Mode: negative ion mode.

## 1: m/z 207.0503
164.070 = 13.1, 163.830 = 8.9, 161.045 = 100.0 (C6H9O5- loss of CH2O2), 156.919 = 11.0, 133.049 = 19.5 (C5H9O4- loss of C2H2O3), 96.959 = 91.3, 73.028 = 55.6 (C3H5O2- loss of C4H6O5), 59.989 = 7.5, 59.012 = 12.8 (C2H3O2- loss of C5H8O5), 54.008 = 7.3, 53.043 = 7.8
Annotation: Composition C7H11O7-; not identified further. tR 10.0 min. Energy setting: 30.

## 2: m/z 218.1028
218.103 = 20.3 (precursor), 172.957 = 55.1, 170.207 = 4.4, 154.946 = 33.3, 146.081 = 35.3 (C6H12NO3- loss of C3H4O2), 115.919 = 4.5, 112.984 = 6.3, 88.039 = 100.0 (C3H6NO2- loss of C6H10O3)
Annotation: Composition C9H16NO5-; not identified further. tR 10.1 min. Energy setting: 30.

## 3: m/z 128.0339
128.034 = 100.0 (precursor), 101.022 = 1.1 (C4H5O3- loss of HCN), 85.028 = 3.5 (C4H5O2- loss of HNCO), 84.044 = 1.4 (C4H6NO- loss of CO2), 82.028 = 1.9 (C4H4NO- loss of CH2O2)
Annotation: Composition C5H6NO3-; not identified further. tR 10.2 min. Energy setting: 30.

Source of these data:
Organism or sample type: Mus musculus
MS platform: Thermo Q Exactive Orbitrap
Preparation in this study: 20 mg kidney homogenized in cold methanol with 2-chlorophenylalanine, filtered; HSS T3 reversed-phase UPLC, Q Exactive Orbitrap, positive and negative modes.
Study design: Mice underwent unilateral renal ischemia-reperfusion (UIR) or sham surgery, then received FG4592 or vehicle daily for 18 days. Kidney metabolomes at day 21 were compared to study the AKI to CKD transition and the effect of FG4592.
Material: kidney
Time: day 21 after surgery
Strain: C57BL/6
Method: negative mode
Treatment: unilateral ischemia-reperfusion (UIR)
Project: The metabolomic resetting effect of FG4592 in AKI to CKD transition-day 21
